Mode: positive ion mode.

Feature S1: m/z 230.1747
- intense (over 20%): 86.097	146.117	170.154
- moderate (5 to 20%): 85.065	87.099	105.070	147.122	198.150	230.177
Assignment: Likely formula C12H23NO3 ([M+H]+, ion C12H24NO3+). Likely class: Carboxylic acids and derivatives. It comes off at 8.4 min.
Ranked candidates for C12H23NO3 [M+H]+: methyl 4-methyl-2-(pentanoylamino)pentanoate, CCCCC(=O)NC(CC(C)C)C(=O)OC (10%); other (90%)
Peaks: 230.177 C12H24NO3+ precursor; 170.154 C10H20NO+ loss of C2H4O2; 146.117 C7H16NO2+ loss of C5H8O; 105.070 C8H9+; 86.097 C5H12N+; 85.065 C5H9O+

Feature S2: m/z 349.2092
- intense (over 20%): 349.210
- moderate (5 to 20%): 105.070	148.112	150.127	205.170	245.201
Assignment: Likely formula C17H30N2O4 ([M+Na]+, ion C17H30N2NaO4+). Likely class: Carboxylic acids and derivatives. This ion alone may not settle the call. It comes off at 8.4 min.
Peaks: 349.210 C17H30N2NaO4+ precursor; 245.201 C16H25N2+; 205.170 C13H21N2+; 150.127 C10H16N+; 148.112 C10H14N+; 105.070 C8H9+

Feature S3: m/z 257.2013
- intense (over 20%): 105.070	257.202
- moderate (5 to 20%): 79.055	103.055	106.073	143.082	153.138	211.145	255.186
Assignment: The ion is C17H25N2+. It comes off at 7.8 min.
Peaks: 257.202 C17H25N2+ precursor; 153.138 C9H17N2+; 105.070 C8H9+; 103.055 C8H7+; 79.055 C6H7+

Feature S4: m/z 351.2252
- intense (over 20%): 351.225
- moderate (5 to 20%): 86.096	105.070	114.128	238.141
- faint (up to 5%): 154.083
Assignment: Likely formula C17H32N2O4 ([M+Na]+, ion C17H32N2NaO4+). Likely class: Carboxylic acids and derivatives. This ion alone may not settle the call. It comes off at 8.9 min.
Peaks: 351.225 C17H32N2NaO4+ precursor; 238.141 C11H21NNaO3+; 154.083 C6H13NNaO2+; 114.128 C7H16N+; 105.070 C8H9+; 86.096 C5H12N+

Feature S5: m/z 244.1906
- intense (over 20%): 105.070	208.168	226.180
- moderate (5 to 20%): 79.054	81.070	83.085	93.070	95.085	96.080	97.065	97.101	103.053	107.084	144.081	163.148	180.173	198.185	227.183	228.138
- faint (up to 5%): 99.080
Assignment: Likely formula C13H25NO3 ([M+H]+, ion C13H26NO3+). It comes off at 8.7 min.
Peaks: 226.180 C13H24NO2+ loss of H2O; 208.168 C13H22NO+ loss of 2 H2O; 198.185 C12H24NO+ loss of CH2O2; 163.148 C12H19+ loss of CH7NO3; 105.070 C8H9+; 99.080 C6H11O+; 97.101 C7H13+; 97.065 C6H9O+; 96.080 C6H10N+; 95.085 C7H11+; 93.070 C7H9+; 83.085 C6H11+; 81.070 C6H9+; 79.054 C6H7+

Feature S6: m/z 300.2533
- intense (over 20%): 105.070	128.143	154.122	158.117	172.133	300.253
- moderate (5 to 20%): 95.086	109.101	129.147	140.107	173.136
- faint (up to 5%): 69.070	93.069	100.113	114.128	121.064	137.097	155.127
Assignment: The ion is C17H34NO3+. It comes off at 8.8 min.
Peaks: 300.253 C17H34NO3+ precursor; 172.133 C9H18NO2+; 158.117 C8H16NO2+; 154.122 C9H16NO+; 140.107 C8H14NO+; 137.097 C9H13O+; 128.143 C8H18N+; 121.064 C8H9O+; 114.128 C7H16N+; 109.101 C8H13+; 105.070 C8H9+; 100.113 C6H14N+; 95.086 C7H11+; 93.069 C7H9+; 69.070 C5H9+

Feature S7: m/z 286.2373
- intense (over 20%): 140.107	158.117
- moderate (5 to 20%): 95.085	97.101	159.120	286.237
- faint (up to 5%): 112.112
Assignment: Likely formula C16H31NO3 ([M+H]+, ion C16H32NO3+). It comes off at 8.2 min.
Peaks: 286.237 C16H32NO3+ precursor; 158.117 C8H16NO2+; 140.107 C8H14NO+; 112.112 C7H14N+; 97.101 C7H13+; 95.085 C7H11+

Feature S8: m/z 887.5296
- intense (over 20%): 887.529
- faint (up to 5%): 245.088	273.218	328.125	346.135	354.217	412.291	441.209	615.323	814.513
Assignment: No confident match or formula. It comes off at 8.3 min.

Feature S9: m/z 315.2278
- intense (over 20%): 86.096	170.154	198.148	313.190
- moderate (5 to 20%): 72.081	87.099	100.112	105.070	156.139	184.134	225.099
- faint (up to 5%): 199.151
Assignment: Likely formula C16H30N2O4 ([M+H]+, ion C16H31N2O4+). It comes off at 8.6 min.
Peaks: 198.148 C11H20NO2+; 184.134 C10H18NO2+; 170.154 C10H20NO+; 156.139 C9H18NO+; 105.070 C8H9+; 100.112 C6H14N+; 86.096 C5H12N+; 72.081 C4H10N+

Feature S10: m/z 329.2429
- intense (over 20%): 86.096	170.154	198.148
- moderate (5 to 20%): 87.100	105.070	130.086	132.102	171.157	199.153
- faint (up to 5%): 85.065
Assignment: Likely formula C17H32N2O4 ([M+H]+, ion C17H33N2O4+). Likely class: Carboxylic acids and derivatives. It comes off at 8.8 min.
Peaks: 198.148 C11H20NO2+; 170.154 C10H20NO+; 132.102 C6H14NO2+; 130.086 C6H12NO2+; 105.070 C8H9+; 86.096 C5H12N+; 85.065 C5H9O+

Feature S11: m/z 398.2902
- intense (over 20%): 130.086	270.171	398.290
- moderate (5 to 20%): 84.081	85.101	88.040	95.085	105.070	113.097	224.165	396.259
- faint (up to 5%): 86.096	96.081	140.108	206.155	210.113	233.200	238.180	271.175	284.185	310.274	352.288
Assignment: Likely formula C22H39NO5 ([M+H]+, ion C22H40NO5+). Likely class: Carboxylic acids and derivatives. It comes off at 8.4 min.
Peaks: 398.290 C22H40NO5+ precursor; 310.274 C19H36NO2+ loss of C3H4O3; 284.185 C15H26NO4+; 270.171 C14H24NO4+; 238.180 C14H24NO2+; 224.165 C13H22NO2+; 210.113 C11H16NO3+; 140.108 C8H14NO+; 130.086 C6H12NO2+; 113.097 C7H13O+; 105.070 C8H9+; 96.081 C6H10N+; 95.085 C7H11+; 88.040 C3H6NO2+; 86.096 C5H12N+; 85.101 C6H13+; 84.081 C5H10N+

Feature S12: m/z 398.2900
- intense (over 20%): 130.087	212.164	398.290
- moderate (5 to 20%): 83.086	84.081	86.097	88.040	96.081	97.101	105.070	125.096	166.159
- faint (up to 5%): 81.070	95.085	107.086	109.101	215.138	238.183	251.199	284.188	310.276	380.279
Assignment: The ion is C22H40NO5+. It comes off at 7.9 min.
Peaks: 398.290 C22H40NO5+ precursor; 380.279 C22H38NO4+ loss of H2O; 310.276 C19H36NO2+ loss of C3H4O3; 251.199 C16H27O2+; 212.164 C12H22NO2+; 166.159 C11H20N+; 130.087 C6H12NO2+; 125.096 C8H13O+; 109.101 C8H13+; 107.086 C8H11+; 105.070 C8H9+; 97.101 C7H13+; 96.081 C6H10N+; 95.085 C7H11+; 88.040 C3H6NO2+; 86.097 C5H12N+; 84.081 C5H10N+; 83.086 C6H11+; 81.070 C6H9+

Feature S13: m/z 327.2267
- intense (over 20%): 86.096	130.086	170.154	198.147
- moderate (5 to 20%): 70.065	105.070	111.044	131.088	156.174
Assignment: Likely formula C17H30N2O4 ([M+H]+, ion C17H31N2O4+). Likely class: Carboxylic acids and derivatives. It comes off at 8.7 min.
Peaks: 170.154 C10H20NO+; 156.174 C10H22N+; 130.086 C6H12NO2+; 111.044 C6H7O2+; 105.070 C8H9+; 86.096 C5H12N+; 70.065 C4H8N+

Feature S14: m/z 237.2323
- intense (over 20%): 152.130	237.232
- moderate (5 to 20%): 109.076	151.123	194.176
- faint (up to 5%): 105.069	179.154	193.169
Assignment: Likely formula C15H28N2 ([M+H]+, ion C15H29N2+). It comes off at 8.9 min.
Ranked candidates for C15H28N2 [M+H]+: CC(C)Cc1nc(CC(C)C)c(CC(C)C)[nH]1 (in silico) (16%); other (84%)
Peaks: 237.232 C15H29N2+ precursor; 193.169 C12H21N2+ loss of C3H8; 179.154 C11H19N2+ loss of C4H10; 151.123 C9H15N2+ loss of C6H14; 109.076 C6H9N2+; 105.069 C8H9+

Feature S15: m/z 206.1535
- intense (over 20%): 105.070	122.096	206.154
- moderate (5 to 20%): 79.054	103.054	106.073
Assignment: Likely formula C13H19NO ([M+H]+, ion C13H20NO+). It comes off at 8.5 min.
Ranked candidates for C13H19NO [M+H]+: 3-methyl-n-(2-phenylethyl)butanamide, CC(C)CC(=O)NCCc1ccccc1 (14%); N-(2-phenylethyl)pentanamide, CCCCC(=O)NCCc1ccccc1 (7%); 2-Methylbutyric acid 2-phenylethylamide, CCC(C)C(=O)NCCc1ccccc1 (6%); other (73%)
Peaks: 206.154 C13H20NO+ precursor; 122.096 C8H12N+ loss of C5H8O; 105.070 C8H9+; 103.054 C8H7+; 79.054 C6H7+

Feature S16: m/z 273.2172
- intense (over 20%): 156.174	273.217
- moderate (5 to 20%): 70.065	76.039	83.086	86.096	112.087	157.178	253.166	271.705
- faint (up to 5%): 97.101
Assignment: Likely formula C14H28N2O3 ([M+H]+, ion C14H29N2O3+). Likely class: Carboxylic acids and derivatives. It comes off at 7.9 min.
Ranked candidates for C14H28N2O3 [M+H]+: CCCCCCCCCC(N)CC(=O)NCC(=O)O (in silico) (21%); other (79%)
Peaks: 273.217 C14H29N2O3+ precursor; 156.174 C10H22N+; 97.101 C7H13+; 86.096 C5H12N+; 83.086 C6H11+; 76.039 C2H6NO2+; 70.065 C4H8N+

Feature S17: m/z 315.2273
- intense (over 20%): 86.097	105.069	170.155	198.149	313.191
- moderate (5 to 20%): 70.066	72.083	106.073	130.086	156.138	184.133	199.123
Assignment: Likely formula C16H30N2O4 ([M+H]+, ion C16H31N2O4+). It comes off at 7.9 min.
Peaks: 199.123 C13H15N2+; 198.149 C11H20NO2+; 184.133 C10H18NO2+; 170.155 C10H20NO+; 156.138 C9H18NO+; 130.086 C6H12NO2+; 105.069 C8H9+; 86.097 C5H12N+; 70.066 C4H8N+

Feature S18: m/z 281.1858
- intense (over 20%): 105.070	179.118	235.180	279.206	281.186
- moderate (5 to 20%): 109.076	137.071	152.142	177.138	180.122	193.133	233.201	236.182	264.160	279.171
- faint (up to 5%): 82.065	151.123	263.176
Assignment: Likely formula C15H24N2O3 ([M+H]+, ion C15H25N2O3+). It comes off at 8.7 min.
Ranked candidates for C15H24N2O3 [M+H]+: Myxofacycline E, CC(C)CCCCc1nc(CCCC(=O)O)cc(=O)[nH]1 (15%); other (85%)
Peaks: 281.186 C15H25N2O3+ precursor; 264.160 C15H22NO3+ loss of NH3; 263.176 C15H23N2O2+ loss of H2O; 235.180 C14H23N2O+ loss of CH2O2; 193.133 C11H17N2O+ loss of C4H8O2; 179.118 C10H15N2O+; 177.138 C11H17N2+; 152.142 C10H18N+; 151.123 C9H15N2+; 137.071 C7H9N2O+; 109.076 C6H9N2+; 105.070 C8H9+; 82.065 C5H8N+

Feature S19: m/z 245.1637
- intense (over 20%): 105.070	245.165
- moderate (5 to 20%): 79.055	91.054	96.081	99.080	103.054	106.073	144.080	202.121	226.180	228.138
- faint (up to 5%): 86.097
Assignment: The ion is C15H21N2O+. It comes off at 8.8 min.
Ranked candidates for C15H20N2O [M+H]+: Tricladin A, CCC1(C)N=C(C)C(=O)N1CCc1ccccc1 (13%); other (87%)
Peaks: 245.165 C15H21N2O+ precursor; 228.138 C15H18NO+ loss of NH3; 144.080 C10H10N+; 105.070 C8H9+; 103.054 C8H7+; 99.080 C6H11O+; 96.081 C6H10N+; 91.054 C7H7+; 86.097 C5H12N+; 79.055 C6H7+

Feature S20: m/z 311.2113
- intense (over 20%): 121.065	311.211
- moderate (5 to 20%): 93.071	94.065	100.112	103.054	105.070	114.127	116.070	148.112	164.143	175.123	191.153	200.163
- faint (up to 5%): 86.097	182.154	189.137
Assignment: Best ion formula, uncertain: C20H27N2O+. It comes off at 8.9 min.
Peaks: 311.211 C20H27N2O+ precursor; 191.153 C12H19N2+; 182.154 C11H20NO+; 175.123 C11H15N2+; 164.143 C11H18N+; 148.112 C10H14N+; 121.065 C8H9O+; 105.070 C8H9+; 103.054 C8H7+; 100.112 C6H14N+; 94.065 C6H8N+; 93.071 C7H9+; 86.097 C5H12N+

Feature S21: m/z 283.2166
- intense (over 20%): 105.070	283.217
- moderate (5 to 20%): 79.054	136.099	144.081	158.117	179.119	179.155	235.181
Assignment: The ion is C19H27N2+. It comes off at 8.4 min.
Peaks: 283.217 C19H27N2+ precursor; 179.155 C11H19N2+; 144.081 C10H10N+; 136.099 C8H12N2+•; 105.070 C8H9+; 79.054 C6H7+

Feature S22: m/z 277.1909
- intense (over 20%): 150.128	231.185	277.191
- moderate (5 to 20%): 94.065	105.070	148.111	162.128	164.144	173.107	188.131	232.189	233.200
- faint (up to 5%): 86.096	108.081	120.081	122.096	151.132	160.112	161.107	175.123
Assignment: Likely formula C16H24N2O2 ([M+H]+, ion C16H25N2O2+). It comes off at 7.8 min.
Ranked candidates for C16H24N2O2 [M+H]+: O=C(O)C1CCCC2C3CC(CN12)C1=CCCCN1C3 (in silico) (8%); Cn1ccc2c1CC1(C(=O)O)CCCN1C2C(C)(C)C (6%); other (86%)
Peaks: 277.191 C16H25N2O2+ precursor; 233.200 C15H25N2+ loss of CO2; 231.185 C15H23N2+ loss of CH2O2; 188.131 C12H16N2+•; 175.123 C11H15N2+; 173.107 C11H13N2+; 164.144 C11H18N+; 162.128 C11H16N+; 161.107 C10H13N2+; 160.112 C11H14N+; 150.128 C10H16N+; 122.096 C8H12N+; 120.081 C8H10N+; 108.081 C7H10N+; 105.070 C8H9+; 94.065 C6H8N+; 86.096 C5H12N+

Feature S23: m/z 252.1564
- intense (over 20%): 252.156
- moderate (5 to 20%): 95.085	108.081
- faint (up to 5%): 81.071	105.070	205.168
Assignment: Likely formula C12H23NO3 ([M+Na]+, ion C12H23NNaO3+). Likely class: Carboxylic acids and derivatives. This ion alone may not settle the call. It comes off at 8.6 min.
Peaks: 252.156 C12H23NNaO3+ precursor; 108.081 C7H10N+; 105.070 C8H9+; 95.085 C7H11+; 81.071 C6H9+

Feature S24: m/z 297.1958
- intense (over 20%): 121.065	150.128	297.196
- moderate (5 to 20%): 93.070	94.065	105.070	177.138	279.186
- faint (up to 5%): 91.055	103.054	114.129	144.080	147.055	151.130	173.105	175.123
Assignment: Likely formula C19H24N2O ([M+H]+, ion C19H25N2O+). It comes off at 8.2 min.
Peaks: 297.196 C19H25N2O+ precursor; 279.186 C19H23N2+ loss of H2O; 177.138 C11H17N2+; 175.123 C11H15N2+; 150.128 C10H16N+; 147.055 C8H7N2O+; 144.080 C10H10N+; 121.065 C8H9O+; 105.070 C8H9+; 103.054 C8H7+; 94.065 C6H8N+; 93.070 C7H9+; 91.055 C7H7+

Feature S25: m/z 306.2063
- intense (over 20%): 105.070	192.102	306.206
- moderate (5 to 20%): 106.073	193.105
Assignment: Likely formula C18H27NO3 ([M+H]+, ion C18H28NO3+). Likely class: Carboxylic acids and derivatives. It comes off at 8.1 min.
Peaks: 306.206 C18H28NO3+ precursor; 192.102 C11H14NO2+; 105.070 C8H9+

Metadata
Sample origin: Pseudoalteromonas
Acquired on: impact II
Preparation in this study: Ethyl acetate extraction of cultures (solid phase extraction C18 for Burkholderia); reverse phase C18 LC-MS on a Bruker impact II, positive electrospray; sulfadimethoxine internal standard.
Run details: extract: dried (lyophilized) material; material: bacterial culture from coral isolate
